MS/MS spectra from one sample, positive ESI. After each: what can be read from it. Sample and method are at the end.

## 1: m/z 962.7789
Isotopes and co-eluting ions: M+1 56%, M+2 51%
> 10 % at m/z 601.5182 [C39H69O4+] 81.0703 95.0859 [C7H11+] 109.1013 [C8H13+] 121.1012 [C9H13+] 93.0702 [C7H9+] 83.0860 135.1167 [C10H15+] 663.4976 [C43H67O5+] 309.2205 665.5122 [C43H69O5+].
≤ 10 % at m/z 107.0857 [C8H11+] 91.0546 [C7H7+] 339.2887 [C21H39O3+] 145.1010 [C11H13+] 337.2729 [C21H37O3+] 123.1168 [C9H15+] 79.0547 265.2521 [C18H33O+] 133.1010 [C10H13+] 599.5026 119.0856 [C9H11+].
Assignment: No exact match. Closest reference: TG 58:9 ([M+NH4]+ 946.7858), shifted by +15.9949 (+O). So [M+NH4]+ of C61H100O7. The formula is firmer than the structure. Elutes at 873 s. CE 25.

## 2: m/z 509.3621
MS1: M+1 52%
> 10 % at m/z 197.0806 [C10H13O4+] 509.3615 [C33H49O4+ precursor].
≤ 10 % at m/z 149.1325 [C11H17+] 95.0859 [C7H11+] 109.1012 [C8H13+] 177.1634 [C13H21+] 135.1166 [C10H15+] 237.1118 [C13H17O4+] 121.1014 [C9H13+] 81.0703 [C6H9+] 189.1637 [C14H21+] 163.1477 181.0859 123.1171 175.1480.
Assignment: Tentative composition C33H49O4+. Confidence 0.59. Elutes at 873 s. CE 25.

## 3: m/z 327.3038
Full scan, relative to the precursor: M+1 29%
> 10 % at m/z 327.3034 [C24H39+ precursor] 95.0859 [C7H11+] 109.1014 [C8H13+] 149.1321 [C11H17+] 203.1792 [C15H23+] 81.0704 [C6H9+] 177.1636 [C13H21+] 121.1013 [C9H13+] 135.1166 [C10H15+] 123.1170 [C9H15+] 217.1947 [C16H25+] 175.1480 [C13H19+] 163.1480 [C12H19+].
≤ 10 % at m/z 107.0856 [C8H11+] 137.1322 [C10H17+] 189.1635 [C14H21+] 147.1164 [C11H15+] 161.1322 [C12H17+] 245.2268 [C18H29+ loss of C6H10] 231.2093 119.0857 [C9H11+] 89.0601.
Assignment: Ion formula C24H39+; adduct and structure open. Confidence 0.92. Elutes at 874 s. CE 25.

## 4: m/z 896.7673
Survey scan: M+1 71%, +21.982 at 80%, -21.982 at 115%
> 10 % at m/z 102.1279 599.5026 [C39H67O4+] 618.4576 640.4985.
≤ 10 % at m/z 81.0703 [C6H9+] 95.0858 [C7H11+] 620.4711 614.4849 575.5032 [C37H67O4+] 88.1127 616.4272 598.4906 109.1013 [C8H13+] 337.2737 [C21H37O3+] 85.1014 [C6H13+] 617.4572 597.4898 [C39H65O4+] 551.5012 639.4940 619.4681 623.5052 [C41H67O4+] 121.1012 [C9H13+].
Assignment: Ion formula C57H102NO6+; adduct and structure open. Class: Glycerolipids. Confidence 0.92. Elutes at 879 s. CE 25.

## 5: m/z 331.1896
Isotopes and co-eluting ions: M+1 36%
> 10 % at m/z 331.1895 [C20H27O4+ precursor] 197.0804 [C10H13O4+] 299.1635 [C19H23O3+ loss of CH4O] 313.1795 [C20H25O3+ loss of H2O] 95.0859 [C7H11+] 109.1013 [C8H13+] 235.0965 [C13H15O4+ loss of C7H12] 147.1165 [C11H15+] 275.1269 285.1844 [C19H25O2+ loss of CH2O2] 303.1944 267.1375 [C18H19O2+ loss of C2H8O2] 219.1013 [C13H15O3+] 281.1532 [C19H21O2+ loss of CH6O2] 261.1121 [C15H17O4+ loss of C5H10] 225.0908 271.1685 [C18H23O2+ loss of C2H4O2].
≤ 10 % at m/z 221.0801 205.0856 [C12H13O3+] 233.1168 [C14H17O3+ loss of C6H10O] 181.0855 [C10H13O3+] 207.1011 [C12H15O3+].
Assignment: Ion formula C20H27O4+; adduct and structure open. Confidence 0.99. Elutes at 874 s. CE 25.

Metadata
Mass spectrometer: Thermo Q Exactive Plus Orbitrap
Sample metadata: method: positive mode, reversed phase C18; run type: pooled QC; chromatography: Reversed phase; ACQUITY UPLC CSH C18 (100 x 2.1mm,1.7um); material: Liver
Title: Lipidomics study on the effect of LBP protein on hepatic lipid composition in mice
